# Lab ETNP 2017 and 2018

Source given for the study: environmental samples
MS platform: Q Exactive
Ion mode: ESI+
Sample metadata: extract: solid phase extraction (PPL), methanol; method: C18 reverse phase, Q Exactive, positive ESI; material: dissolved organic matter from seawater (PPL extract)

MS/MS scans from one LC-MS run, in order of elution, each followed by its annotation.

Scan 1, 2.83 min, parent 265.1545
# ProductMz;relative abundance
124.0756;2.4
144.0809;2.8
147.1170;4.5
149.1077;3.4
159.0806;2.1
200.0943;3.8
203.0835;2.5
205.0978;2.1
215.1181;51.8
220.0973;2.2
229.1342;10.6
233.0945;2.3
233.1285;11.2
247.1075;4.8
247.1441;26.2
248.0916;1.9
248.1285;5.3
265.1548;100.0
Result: Composition C14H21N2O3+; not identified further. Confidence 0.98.
Assigned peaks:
m/z 124.0756 C7H10NO+
m/z 144.0809 C10H10N+
m/z 147.1170 C11H15+
m/z 149.1077 C9H13N2+
m/z 215.1181 C13H15N2O+
m/z 220.0973 C12H14NO3+
m/z 229.1342 C14H17N2O+
m/z 233.1285 C13H17N2O2+
m/z 247.1441 C14H19N2O2+
m/z 248.1285 C14H18NO3+
m/z 265.1548 C14H21N2O3+ precursor

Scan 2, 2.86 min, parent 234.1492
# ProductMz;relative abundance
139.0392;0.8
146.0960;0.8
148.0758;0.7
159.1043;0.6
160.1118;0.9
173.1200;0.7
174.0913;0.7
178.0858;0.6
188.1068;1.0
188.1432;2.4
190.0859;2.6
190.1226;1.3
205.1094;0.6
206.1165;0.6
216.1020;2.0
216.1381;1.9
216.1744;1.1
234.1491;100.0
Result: Composition C14H20NO2+; not identified further. Confidence 1.00.
Assigned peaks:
m/z 146.0960 C10H12N+
m/z 148.0758 C9H10NO+
m/z 159.1043 C11H13N+•
m/z 160.1118 C11H14N+
m/z 173.1200 C12H15N+•
m/z 174.0913 C11H12NO+
m/z 178.0858 C10H12NO2+
m/z 188.1068 C12H14NO+
m/z 188.1432 C13H18N+
m/z 190.0859 C11H12NO2+
m/z 190.1226 C12H16NO+
m/z 205.1094 C12H15NO2+•
m/z 216.1381 C14H18NO+
m/z 234.1491 C14H20NO2+ precursor

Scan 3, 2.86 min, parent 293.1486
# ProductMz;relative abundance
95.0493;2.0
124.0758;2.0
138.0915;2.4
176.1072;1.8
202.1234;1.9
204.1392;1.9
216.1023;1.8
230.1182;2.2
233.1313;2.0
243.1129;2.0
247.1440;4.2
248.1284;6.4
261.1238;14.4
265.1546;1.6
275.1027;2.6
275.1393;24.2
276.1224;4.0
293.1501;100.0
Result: Composition C15H21N2O4+; not identified further. Confidence 0.99.
Assigned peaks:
m/z 95.0493 C6H7O+
m/z 124.0758 C7H10NO+
m/z 138.0915 C8H12NO+
m/z 176.1072 C11H14NO+
m/z 202.1234 C13H16NO+
m/z 204.1392 C13H18NO+
m/z 216.1023 C13H14NO2+
m/z 230.1182 C14H16NO2+
m/z 243.1129 C14H15N2O2+
m/z 247.1440 C14H19N2O2+
m/z 248.1284 C14H18NO3+
m/z 261.1238 C14H17N2O3+
m/z 265.1546 C14H21N2O3+
m/z 275.1393 C15H19N2O3+
m/z 276.1224 C15H18NO4+
m/z 293.1501 C15H21N2O4+ precursor

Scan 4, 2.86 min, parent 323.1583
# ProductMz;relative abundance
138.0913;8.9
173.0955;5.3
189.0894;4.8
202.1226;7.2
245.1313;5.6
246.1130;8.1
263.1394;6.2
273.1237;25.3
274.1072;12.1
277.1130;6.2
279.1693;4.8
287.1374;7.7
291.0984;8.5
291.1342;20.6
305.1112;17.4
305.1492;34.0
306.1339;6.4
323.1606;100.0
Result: Composition C16H23N2O5+; not identified further. Confidence 0.98.
Assigned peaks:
m/z 138.0913 C8H12NO+
m/z 173.0955 C12H13O+
m/z 202.1226 C13H16NO+
m/z 246.1130 C14H16NO3+
m/z 263.1394 C14H19N2O3+
m/z 273.1237 C15H17N2O3+
m/z 274.1072 C15H16NO4+
m/z 279.1693 C15H23N2O3+
m/z 291.1342 C15H19N2O4+
m/z 305.1492 C16H21N2O4+
m/z 306.1339 C16H20NO5+
m/z 323.1606 C16H23N2O5+ precursor

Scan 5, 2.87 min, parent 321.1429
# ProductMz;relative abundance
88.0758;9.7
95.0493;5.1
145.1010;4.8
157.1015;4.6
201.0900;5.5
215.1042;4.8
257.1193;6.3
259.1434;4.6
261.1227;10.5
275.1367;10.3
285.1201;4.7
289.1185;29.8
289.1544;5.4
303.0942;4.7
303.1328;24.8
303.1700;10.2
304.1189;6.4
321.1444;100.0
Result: Composition C16H21N2O5+; not identified further. Confidence 0.98.
Assigned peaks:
m/z 88.0758 C4H10NO+
m/z 95.0493 C6H7O+
m/z 145.1010 C11H13+
m/z 157.1015 C12H13+
m/z 259.1434 C15H19N2O2+
m/z 261.1227 C14H17N2O3+
m/z 289.1185 C15H17N2O4+
m/z 303.1328 C16H19N2O4+
m/z 304.1189 C16H18NO5+
m/z 321.1444 C16H21N2O5+ precursor
Possible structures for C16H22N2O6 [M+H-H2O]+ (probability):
0.12 Pyriferine b, C=C1CCC(OC)C(=O)C1=C(O)C1(C)NC(=O)CCC(N)C(=O)O1
0.88 not listed

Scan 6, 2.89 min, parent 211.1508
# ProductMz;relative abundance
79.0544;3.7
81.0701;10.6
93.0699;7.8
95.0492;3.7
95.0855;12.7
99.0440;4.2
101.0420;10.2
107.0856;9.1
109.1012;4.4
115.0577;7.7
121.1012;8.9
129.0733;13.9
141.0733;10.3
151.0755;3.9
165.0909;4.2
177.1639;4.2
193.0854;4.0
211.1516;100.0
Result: Composition C13H23S+; not identified further. Confidence 0.99.
Assigned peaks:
m/z 79.0544 C6H7+
m/z 81.0701 C6H9+
m/z 93.0699 C7H9+
m/z 95.0855 C7H11+
m/z 101.0420 C5H9S+
m/z 107.0856 C8H11+
m/z 109.1012 C8H13+
m/z 115.0577 C6H11S+
m/z 121.1012 C9H13+
m/z 129.0733 C7H13S+
m/z 141.0733 C8H13S+
m/z 177.1639 C13H21+
m/z 211.1516 C13H23S+ precursor

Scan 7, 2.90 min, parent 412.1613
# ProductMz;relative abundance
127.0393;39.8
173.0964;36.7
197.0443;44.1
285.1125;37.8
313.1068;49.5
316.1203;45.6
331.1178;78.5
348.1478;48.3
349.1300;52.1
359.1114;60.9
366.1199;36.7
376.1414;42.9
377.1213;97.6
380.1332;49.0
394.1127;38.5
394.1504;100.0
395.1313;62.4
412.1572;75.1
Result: Composition C19H26NO9+; not identified further. Confidence 0.98.
Assigned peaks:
m/z 127.0393 C6H7O3+
m/z 173.0964 C12H13O+
m/z 197.0443 C9H9O5+
m/z 285.1125 C17H17O4+
m/z 313.1068 C18H17O5+
m/z 331.1178 C18H19O6+
m/z 359.1114 C19H19O7+
m/z 380.1332 C18H22NO8+
m/z 394.1504 C19H24NO8+
m/z 412.1572 C19H26NO9+ precursor

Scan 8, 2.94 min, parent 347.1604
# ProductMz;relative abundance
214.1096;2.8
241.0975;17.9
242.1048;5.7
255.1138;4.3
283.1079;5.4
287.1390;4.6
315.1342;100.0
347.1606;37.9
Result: Composition C18H23N2O5+; not identified further. Confidence 1.00.
Assigned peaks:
m/z 241.0975 C14H13N2O2+
m/z 255.1138 C15H15N2O2+
m/z 283.1079 C16H15N2O3+
m/z 287.1390 C16H19N2O3+
m/z 315.1342 C17H19N2O4+
m/z 347.1606 C18H23N2O5+ precursor

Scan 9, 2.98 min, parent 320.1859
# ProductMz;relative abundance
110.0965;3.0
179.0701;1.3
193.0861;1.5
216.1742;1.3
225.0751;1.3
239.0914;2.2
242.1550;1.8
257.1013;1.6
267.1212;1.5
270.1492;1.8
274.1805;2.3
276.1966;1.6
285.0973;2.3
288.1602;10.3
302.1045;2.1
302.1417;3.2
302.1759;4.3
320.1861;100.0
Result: Composition C18H26NO4+; not identified further. Confidence 0.99.
Assigned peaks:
m/z 110.0965 C7H12N+
m/z 179.0701 C10H11O3+
m/z 193.0861 C11H13O3+
m/z 216.1742 C15H22N+
m/z 270.1492 C17H20NO2+
m/z 274.1805 C17H24NO2+
m/z 276.1966 C17H26NO2+
m/z 288.1602 C17H22NO3+
m/z 302.1759 C18H24NO3+
m/z 320.1861 C18H26NO4+ precursor

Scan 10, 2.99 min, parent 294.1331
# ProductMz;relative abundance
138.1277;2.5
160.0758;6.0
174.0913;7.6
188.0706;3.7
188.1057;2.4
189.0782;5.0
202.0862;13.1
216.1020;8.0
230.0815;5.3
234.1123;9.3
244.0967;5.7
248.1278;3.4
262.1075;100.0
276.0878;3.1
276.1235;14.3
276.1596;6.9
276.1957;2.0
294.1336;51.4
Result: Composition C15H20NO5+; not identified further. Confidence 1.00.
Assigned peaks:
m/z 160.0758 C10H10NO+
m/z 174.0913 C11H12NO+
m/z 202.0862 C12H12NO2+
m/z 216.1020 C13H14NO2+
m/z 230.0815 C13H12NO3+
m/z 234.1123 C13H16NO3+
m/z 244.0967 C14H14NO3+
m/z 262.1075 C14H16NO4+
m/z 276.1235 C15H18NO4+
m/z 294.1336 C15H20NO5+ precursor

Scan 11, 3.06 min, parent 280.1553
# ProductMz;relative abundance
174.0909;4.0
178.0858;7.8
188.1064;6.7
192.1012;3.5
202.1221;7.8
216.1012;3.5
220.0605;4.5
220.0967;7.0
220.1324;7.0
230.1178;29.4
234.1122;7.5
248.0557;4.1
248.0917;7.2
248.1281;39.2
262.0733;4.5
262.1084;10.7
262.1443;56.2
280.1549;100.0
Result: Composition C15H22NO4+; not identified further. Confidence 1.00.
Assigned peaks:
m/z 174.0909 C11H12NO+
m/z 178.0858 C10H12NO2+
m/z 188.1064 C12H14NO+
m/z 192.1012 C11H14NO2+
m/z 202.1221 C13H16NO+
m/z 216.1012 C13H14NO2+
m/z 220.0967 C12H14NO3+
m/z 220.1324 C13H18NO2+
m/z 230.1178 C14H16NO2+
m/z 234.1122 C13H16NO3+
m/z 248.1281 C14H18NO3+
m/z 262.1443 C15H20NO3+
m/z 280.1549 C15H22NO4+ precursor

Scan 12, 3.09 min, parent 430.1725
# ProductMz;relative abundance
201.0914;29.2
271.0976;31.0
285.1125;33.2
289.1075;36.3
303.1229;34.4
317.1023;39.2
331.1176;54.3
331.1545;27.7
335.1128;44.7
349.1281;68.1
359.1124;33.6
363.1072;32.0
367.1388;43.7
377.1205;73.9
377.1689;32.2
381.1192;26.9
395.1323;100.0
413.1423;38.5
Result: Composition C19H28NO10+; not identified further. Confidence 1.00.
Assigned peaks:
m/z 201.0914 C13H13O2+
m/z 271.0976 C16H15O4+
m/z 285.1125 C17H17O4+
m/z 289.1075 C16H17O5+
m/z 303.1229 C17H19O5+
m/z 317.1023 C17H17O6+
m/z 331.1176 C18H19O6+
m/z 335.1128 C17H19O7+
m/z 349.1281 C18H21O7+
m/z 359.1124 C19H19O7+
m/z 363.1072 C18H19O8+
m/z 367.1388 C18H23O8+
m/z 377.1689 C16H27NO9+•
m/z 381.1192 C18H21O9+
m/z 395.1323 C19H23O9+
